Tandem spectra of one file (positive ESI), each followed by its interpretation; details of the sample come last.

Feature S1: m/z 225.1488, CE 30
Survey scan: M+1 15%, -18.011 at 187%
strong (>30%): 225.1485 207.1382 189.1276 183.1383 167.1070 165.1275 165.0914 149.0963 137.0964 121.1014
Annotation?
The ion is C13H21O3+. Estimated probability 1.00. It comes off at 129 s.
Peaks: m/z 121.1014 C9H13+ | m/z 137.0964 C9H13O+ | m/z 149.0963 C10H13O+ | m/z 165.0914 C10H13O2+ | m/z 165.1275 C11H17O+ | m/z 167.1070 C10H15O2+ | m/z 183.1383 C11H19O2+ | m/z 189.1276 C13H17O+ | m/z 207.1382 C13H19O2+ | m/z 225.1485 C13H21O3+ (precursor)

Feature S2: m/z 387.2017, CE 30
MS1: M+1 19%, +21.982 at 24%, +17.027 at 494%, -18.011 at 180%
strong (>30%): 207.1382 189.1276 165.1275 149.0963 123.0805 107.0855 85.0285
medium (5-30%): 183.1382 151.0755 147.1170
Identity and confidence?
The ion is C19H31O8+. Estimated probability 1.00. It comes off at 129 s.
Peaks: m/z 85.0285 C4H5O2+ | m/z 107.0855 C8H11+ | m/z 123.0805 C8H11O+ | m/z 147.1170 C11H15+ | m/z 149.0963 C10H13O+ | m/z 151.0755 C9H11O2+ | m/z 165.1275 C11H17O+ | m/z 183.1382 C11H19O2+ | m/z 189.1276 C13H17O+ | m/z 207.1382 C13H19O2+

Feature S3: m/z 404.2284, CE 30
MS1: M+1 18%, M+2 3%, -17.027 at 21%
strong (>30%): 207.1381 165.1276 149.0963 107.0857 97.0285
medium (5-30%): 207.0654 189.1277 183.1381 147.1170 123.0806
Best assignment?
C19H34NO8+; most likely C19H30O8 as [M+NH4]+. No structure assigned. Estimated probability 0.99. It comes off at 129 s.
Peaks: m/z 97.0285 C5H5O2+ | m/z 107.0857 C8H11+ | m/z 123.0806 C8H11O+ | m/z 147.1170 C11H15+ | m/z 149.0963 C10H13O+ | m/z 165.1276 C11H17O+ | m/z 183.1381 C11H19O2+ | m/z 189.1277 C13H17O+ | m/z 207.0654 C11H11O4+ | m/z 207.1381 C13H19O2+

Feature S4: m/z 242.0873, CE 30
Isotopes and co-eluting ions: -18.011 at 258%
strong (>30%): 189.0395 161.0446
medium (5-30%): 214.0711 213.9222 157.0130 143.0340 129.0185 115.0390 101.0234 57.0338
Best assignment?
C7H16NO8+; most likely C7H12O8 as [M+NH4]+. No structure assigned. Estimated probability 0.99. It comes off at 129 s.
Ranked candidates for C7H12O8 [M+NH4]+: 2,3,5-trihydroxy-4-methoxyhexanedioic acid, COC(C(O)C(=O)O)C(O)C(O)C(=O)O 0.07 | 3,4,5,6-tetrahydroxy-4-methoxyoxane-2-carboxylic acid, COC1(O)C(O)C(O)OC(C(=O)O)C1O 0.04 | 3,4,5,6-tetrahydroxy-3-methoxyoxane-2-carboxylic acid, COC1(O)C(C(=O)O)OC(O)C(O)C1O 0.04 | 2,3,4-trihydroxy-5-methoxyhexanedioic acid, COC(C(=O)O)C(O)C(O)C(O)C(=O)O (in silico) 0.03 | other 0.82
Peaks: m/z 57.0338 C3H5O+ | m/z 101.0234 C4H5O3+ | m/z 115.0390 C5H7O3+ | m/z 129.0185 C5H5O4+ | m/z 143.0340 C6H7O4+ | m/z 157.0130 C6H5O5+ | m/z 161.0446 C6H9O5+ | m/z 189.0395 C7H9O6+

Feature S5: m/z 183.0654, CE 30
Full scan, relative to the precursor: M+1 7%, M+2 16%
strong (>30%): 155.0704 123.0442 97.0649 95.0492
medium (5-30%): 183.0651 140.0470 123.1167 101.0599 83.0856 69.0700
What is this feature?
C9H11O4+; most likely C9H10O4 as [M+H]+. No structure assigned. Estimated probability 0.94. It comes off at 129 s.
Peaks: m/z 69.0700 C5H9+ | m/z 83.0856 C6H11+ | m/z 95.0492 C6H7O+ | m/z 97.0649 C6H9O+ | m/z 101.0599 C5H9O2+ | m/z 123.0442 C7H7O2+ | m/z 140.0470 C7H8O3+• | m/z 155.0704 C8H11O3+ | m/z 183.0651 C9H11O4+ (precursor)

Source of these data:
Sample origin: Arabidopsis thaliana
Acquired on: Thermo Q Exactive HF hybrid Orbitrap
Method: HILIC amide, positive mode
Material: plant tissue
Dataset: Arabidopsis Nit1 knockout metabolomics
